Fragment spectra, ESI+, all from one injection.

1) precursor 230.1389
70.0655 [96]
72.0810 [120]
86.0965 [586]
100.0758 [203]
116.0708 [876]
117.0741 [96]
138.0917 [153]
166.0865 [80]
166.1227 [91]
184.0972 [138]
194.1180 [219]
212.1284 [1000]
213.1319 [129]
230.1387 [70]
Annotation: Ion formula C11H20NO4+; adduct and structure open. Class: Carboxylic acids and derivatives. (p = 1.00). Retention 81 s.
Fragment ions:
  230.1387: precursor
  212.1284: C11H18NO3+ loss of H2O
  194.1180: C11H16NO2+ loss of 2 H2O
  184.0972: C9H14NO3+ loss of C2H6O
  166.1227: C10H16NO+ loss of CH2O2 + H2O
  166.0865: C9H12NO2+ loss of C2H8O2
  138.0917: C8H12NO+ loss of C3H8O3
  116.0708: C5H10NO2+
  100.0758: C5H10NO+
  86.0965: C5H12N+
  72.0810: C4H10N+
  70.0655: C4H8N+

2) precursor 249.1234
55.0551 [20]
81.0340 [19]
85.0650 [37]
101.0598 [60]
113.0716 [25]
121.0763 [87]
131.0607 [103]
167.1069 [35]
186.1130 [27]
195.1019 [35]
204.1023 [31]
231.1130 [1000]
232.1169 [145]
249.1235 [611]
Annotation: Ion formula probably C13H17N2O3+. (p = 0.81). Retention 88 s.
Fragment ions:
  249.1235: precursor
  231.1130: C13H15N2O2+ loss of H2O
  131.0607: C8H7N2+
  121.0763: C7H9N2+
  101.0598: C5H9O2+

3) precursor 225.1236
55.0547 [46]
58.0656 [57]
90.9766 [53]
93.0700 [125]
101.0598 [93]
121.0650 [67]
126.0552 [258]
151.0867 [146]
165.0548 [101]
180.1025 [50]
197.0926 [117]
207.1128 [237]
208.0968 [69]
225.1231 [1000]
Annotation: Ion formula C11H17N2O3+; adduct and structure open. (p = 0.99). Retention 84 s.
Fragment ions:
  225.1231: precursor
  208.0968: C11H14NO3+ loss of NH3
  207.1128: C11H15N2O2+ loss of H2O
  197.0926: C9H13N2O3+ loss of C2H4
  180.1025: C10H14NO2+ loss of CH3NO
  165.0548: C9H9O3+ loss of C2H8N2
  151.0867: C8H11N2O+ loss of C3H6O2
  126.0552: C6H8NO2+ loss of C5H9NO
  121.0650: C8H9O+
  101.0598: C5H9O2+
  93.0700: C7H9+
  58.0656: C3H8N+
  55.0547: C4H7+

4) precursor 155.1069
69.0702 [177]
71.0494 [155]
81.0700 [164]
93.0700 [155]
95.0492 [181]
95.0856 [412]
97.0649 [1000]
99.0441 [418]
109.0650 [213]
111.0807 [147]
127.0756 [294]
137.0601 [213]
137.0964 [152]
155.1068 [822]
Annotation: Ion formula C9H15O2+; adduct and structure open. (p = 1.00). Retention 83 s.
Fragment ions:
  155.1068: precursor
  137.0964: C9H13O+ loss of H2O
  127.0756: C7H11O2+ loss of C2H4
  111.0807: C7H11O+ loss of C2H4O
  109.0650: C7H9O+ loss of C2H6O
  99.0441: C5H7O2+ loss of C4H8
  97.0649: C6H9O+ loss of C3H6O
  95.0856: C7H11+ loss of C2H4O2
  95.0492: C6H7O+ loss of C3H8O
  93.0700: C7H9+ loss of C2H6O2
  81.0700: C6H9+ loss of C3H6O2
  71.0494: C4H7O+ loss of C5H8O
  69.0702: C5H9+ loss of C4H6O2

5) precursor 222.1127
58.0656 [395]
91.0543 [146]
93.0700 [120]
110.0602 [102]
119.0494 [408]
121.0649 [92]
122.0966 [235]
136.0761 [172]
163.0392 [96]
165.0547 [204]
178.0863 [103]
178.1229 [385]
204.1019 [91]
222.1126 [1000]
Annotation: Ion formula C12H16NO3+; adduct and structure open. (p = 0.97). Retention 80 s.
Fragment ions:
  222.1126: precursor
  204.1019: C12H14NO2+ loss of H2O
  178.1229: C11H16NO+ loss of CO2
  178.0863: C10H12NO2+ loss of C2H4O
  165.0547: C9H9O3+ loss of C3H7N
  163.0392: C9H7O3+ loss of C3H9N
  136.0761: C8H10NO+ loss of C4H6O2
  122.0966: C8H12N+
  121.0649: C8H9O+
  119.0494: C8H7O+
  110.0602: C6H8NO+
  93.0700: C7H9+
  91.0543: C7H7+
  58.0656: C3H8N+

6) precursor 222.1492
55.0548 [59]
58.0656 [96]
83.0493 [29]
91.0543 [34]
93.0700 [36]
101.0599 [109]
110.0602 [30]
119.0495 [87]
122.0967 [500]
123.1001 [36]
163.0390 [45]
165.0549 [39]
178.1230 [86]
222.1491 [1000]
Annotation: Ion formula C13H20NO2+; adduct and structure open. (p = 0.93). Retention 87 s.
Fragment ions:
  222.1491: precursor
  178.1230: C11H16NO+ loss of C2H4O
  122.0967: C8H12N+
  119.0495: C8H7O+
  110.0602: C6H8NO+
  101.0599: C5H9O2+
  93.0700: C7H9+
  91.0543: C7H7+
  83.0493: C5H7O+
  58.0656: C3H8N+
  55.0548: C4H7+

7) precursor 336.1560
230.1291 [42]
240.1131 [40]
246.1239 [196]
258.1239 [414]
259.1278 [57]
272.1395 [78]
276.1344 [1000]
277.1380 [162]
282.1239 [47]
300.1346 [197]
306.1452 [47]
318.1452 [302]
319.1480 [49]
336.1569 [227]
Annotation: C16H22N3O5+; most likely C16H21N3O5 as [M+H]+. No structure assigned. (p = 0.95). Retention 84 s.
Fragment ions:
  336.1569: precursor
  318.1452: C16H20N3O4+ loss of H2O
  306.1452: C15H20N3O4+ loss of CH2O
  300.1346: C16H18N3O3+ loss of 2 H2O
  282.1239: C16H16N3O2+ loss of 3 H2O
  276.1344: C14H18N3O3+ loss of C2H4O2
  272.1395: C15H18N3O2+ loss of CH2O2 + H2O
  258.1239: C14H16N3O2+ loss of C2H6O3
  246.1239: C13H16N3O2+ loss of C3H6O3
  230.1291: C13H16N3O+

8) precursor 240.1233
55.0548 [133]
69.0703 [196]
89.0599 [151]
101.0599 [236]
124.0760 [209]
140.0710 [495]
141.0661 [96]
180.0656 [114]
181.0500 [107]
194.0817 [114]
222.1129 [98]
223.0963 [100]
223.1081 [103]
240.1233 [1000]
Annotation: Ion formula C12H18NO4+; adduct and structure open. (p = 0.98). Retention 88 s.
Fragment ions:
  240.1233: precursor
  223.0963: C12H15O4+ loss of NH3
  222.1129: C12H16NO3+ loss of H2O
  194.0817: C10H12NO3+ loss of C2H6O
  181.0500: C9H9O4+ loss of C3H9N
  180.0656: C9H10NO3+ loss of C3H8O
  140.0710: C7H10NO2+
  124.0760: C7H10NO+
  101.0599: C5H9O2+
  89.0599: C4H9O2+
  69.0703: C5H9+
  55.0548: C4H7+

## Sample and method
Species: Homo sapiens
Instrument: Q Exactive
Study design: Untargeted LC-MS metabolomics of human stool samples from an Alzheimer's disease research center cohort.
Material: stool
Study: U19 Stanford ADRC Samples
Accession: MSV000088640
